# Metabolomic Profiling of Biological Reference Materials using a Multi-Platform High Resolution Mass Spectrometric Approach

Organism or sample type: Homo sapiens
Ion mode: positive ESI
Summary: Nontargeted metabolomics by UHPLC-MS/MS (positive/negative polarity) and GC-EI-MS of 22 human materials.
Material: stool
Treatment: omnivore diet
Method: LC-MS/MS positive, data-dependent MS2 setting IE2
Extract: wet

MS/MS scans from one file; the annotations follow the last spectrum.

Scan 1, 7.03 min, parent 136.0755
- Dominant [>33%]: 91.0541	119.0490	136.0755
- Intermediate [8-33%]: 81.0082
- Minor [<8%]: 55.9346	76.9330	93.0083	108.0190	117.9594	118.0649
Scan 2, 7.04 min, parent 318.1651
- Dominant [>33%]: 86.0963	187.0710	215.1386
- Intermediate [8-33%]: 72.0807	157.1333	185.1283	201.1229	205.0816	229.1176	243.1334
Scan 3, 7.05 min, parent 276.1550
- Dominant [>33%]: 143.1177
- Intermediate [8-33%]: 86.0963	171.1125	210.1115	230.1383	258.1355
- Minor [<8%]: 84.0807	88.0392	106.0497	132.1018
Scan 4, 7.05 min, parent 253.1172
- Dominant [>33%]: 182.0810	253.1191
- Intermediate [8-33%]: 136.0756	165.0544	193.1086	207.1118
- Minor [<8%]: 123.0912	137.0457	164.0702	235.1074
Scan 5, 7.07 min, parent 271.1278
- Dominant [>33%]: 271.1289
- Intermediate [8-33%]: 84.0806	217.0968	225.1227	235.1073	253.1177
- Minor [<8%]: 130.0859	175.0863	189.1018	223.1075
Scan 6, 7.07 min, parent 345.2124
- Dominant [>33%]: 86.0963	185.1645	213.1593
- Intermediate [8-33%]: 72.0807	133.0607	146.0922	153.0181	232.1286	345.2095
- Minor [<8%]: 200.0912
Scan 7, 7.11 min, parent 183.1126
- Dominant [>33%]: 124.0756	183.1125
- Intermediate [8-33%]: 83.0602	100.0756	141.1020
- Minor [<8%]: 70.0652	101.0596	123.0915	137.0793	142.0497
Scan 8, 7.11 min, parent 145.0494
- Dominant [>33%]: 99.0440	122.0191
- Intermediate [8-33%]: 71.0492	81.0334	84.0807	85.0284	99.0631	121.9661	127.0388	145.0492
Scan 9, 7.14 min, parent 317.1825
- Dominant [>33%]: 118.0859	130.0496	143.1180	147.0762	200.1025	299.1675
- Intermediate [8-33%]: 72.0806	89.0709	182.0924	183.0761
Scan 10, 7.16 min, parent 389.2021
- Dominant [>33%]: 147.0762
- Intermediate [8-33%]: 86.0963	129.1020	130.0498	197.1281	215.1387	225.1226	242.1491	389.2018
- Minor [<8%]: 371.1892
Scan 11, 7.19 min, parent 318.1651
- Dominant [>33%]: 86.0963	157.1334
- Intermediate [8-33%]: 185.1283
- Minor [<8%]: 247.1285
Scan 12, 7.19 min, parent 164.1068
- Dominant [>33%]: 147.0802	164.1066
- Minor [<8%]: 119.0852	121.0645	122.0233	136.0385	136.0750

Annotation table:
1 (136.0755): The ion is C8H10NO+. Possibly formed in the source.
Annotated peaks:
- 136.0755: precursor
- 119.0490: C8H7O+
- 118.0649: C8H8N+
- 91.0541: C7H7+
2 (318.1651): C13H24N3O6+; most likely C13H23N3O6 as [M+H]+. No structure assigned. Likely class: Polypeptides. Confidence 0.99.
Annotated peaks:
- 243.1334: C11H19N2O4+
- 229.1176: C10H17N2O4+
- 215.1386: C10H19N2O3+
- 205.0816: C7H13N2O5+
- 201.1229: C9H17N2O3+
- 187.0710: C7H11N2O4+
- 185.1283: C9H17N2O2+
- 157.1333: C8H17N2O+
- 86.0963: C5H12N+
- 72.0807: C4H10N+
3 (276.1550): C11H22N3O5+; most likely C11H21N3O5 as [M+H]+. No structure assigned. Likely class: Polypeptides.
Annotated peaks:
- 171.1125: C8H15N2O2+
- 143.1177: C7H15N2O+
- 132.1018: C6H14NO2+
- 106.0497: C3H8NO3+
- 88.0392: C3H6NO2+
- 86.0963: C5H12N+
- 84.0807: C5H10N+
4 (253.1172): The ion is C12H17N2O4+. Confidence 1.00.
Annotated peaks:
- 253.1191: precursor
- 235.1074: C12H15N2O3+
- 207.1118: C11H15N2O2+
- 182.0810: C9H12NO3+
- 165.0544: C9H9O3+
- 164.0702: C9H10NO2+
- 136.0756: C8H10NO+
- 123.0912: C7H11N2+
5 (271.1278): C12H19N2O5+; most likely C12H18N2O5 as [M+H]+. No structure assigned. Likely class: Diazines.
Structure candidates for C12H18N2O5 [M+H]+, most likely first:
- OCC(O)C=Cc1cnc(CC(O)C(O)CO)cn1: 27%
- other: 73%
Annotated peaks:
- 271.1289: precursor
- 253.1177: C12H17N2O4+
- 235.1073: C12H15N2O3+
- 225.1227: C11H17N2O3+
- 223.1075: C11H15N2O3+
- 217.0968: C12H13N2O2+
- 189.1018: C11H13N2O+
- 175.0863: C10H11N2O+
- 130.0859: C6H12NO2+
- 84.0806: C5H10N+
6 (345.2124): C15H29N4O5+; most likely C15H28N4O5 as [M+H]+. No structure assigned. Likely class: Polypeptides.
Structure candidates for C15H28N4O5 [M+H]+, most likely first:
- Val-Leu-Asn, CC(C)CC(NC(=O)C(N)C(C)C)C(=O)NC(CC(N)=O)C(=O)O: 21%
- Val-Ile-Asn, CCC(C)C(NC(=O)C(N)C(C)C)C(=O)NC(CC(N)=O)C(=O)O: 8%
- other: 71%
Annotated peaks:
- 345.2095: precursor
- 232.1286: C9H18N3O4+
- 213.1593: C11H21N2O2+
- 200.0912: C9H14NO4+
- 185.1645: C10H21N2O+
- 153.0181: C7H5O4+
- 146.0922: C5H12N3O2+
- 133.0607: C4H9N2O3+
- 86.0963: C5H12N+
- 72.0807: C4H10N+
7 (183.1126): Tentative composition C9H15N2O2+.
Annotated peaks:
- 183.1125: precursor
- 141.1020: C7H13N2O+
- 124.0756: C7H10NO+
- 123.0915: C7H11N2+
- 101.0596: C5H9O2+
- 100.0756: C5H10NO+
- 83.0602: C4H7N2+
- 70.0652: C4H8N+
8 (145.0494): The ion is C6H9O4+.
Annotated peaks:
- 145.0492: precursor
- 127.0388: C6H7O3+
- 99.0440: C5H7O2+
- 85.0284: C4H5O2+
- 81.0334: C5H5O+
- 71.0492: C4H7O+
9 (317.1825): C13H25N4O5+; most likely C13H24N4O5 as [M+H]+. No structure assigned. Confidence 0.98.
Annotated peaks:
- 200.1025: C8H14N3O3+
- 183.0761: C8H11N2O3+
- 182.0924: C8H12N3O2+
- 147.0762: C5H11N2O3+
- 143.1180: C7H15N2O+
- 130.0496: C5H8NO3+
- 118.0859: C5H12NO2+
- 89.0709: C3H9N2O+
- 72.0806: C4H10N+
10 (389.2021): C16H29N4O7+; most likely C16H28N4O7 as [M+H]+. No structure assigned. Likely class: Polypeptides.
Structure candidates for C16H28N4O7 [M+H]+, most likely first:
- Glu-Leu-Gln, CC(C)CC(NC(=O)C(N)CCC(=O)O)C(=O)NC(CCC(N)=O)C(=O)O: 15%
- other: 85%
Annotated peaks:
- 389.2018: precursor
- 242.1491: C11H20N3O3+
- 225.1226: C11H17N2O3+
- 215.1387: C10H19N2O3+
- 197.1281: C10H17N2O2+
- 147.0762: C5H11N2O3+
- 130.0498: C5H8NO3+
- 129.1020: C6H13N2O+
- 86.0963: C5H12N+
11 (318.1651): C13H24N3O6+; most likely C13H23N3O6 as [M+H]+. No structure assigned. Confidence 1.00.
Annotated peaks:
- 185.1283: C9H17N2O2+
- 157.1334: C8H17N2O+
- 86.0963: C5H12N+
12 (164.1068): The ion is C10H14NO+. Confidence 1.00.
Annotated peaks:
- 164.1066: precursor
- 147.0802: C10H11O+
- 121.0645: C8H9O+
- 119.0852: C9H11+
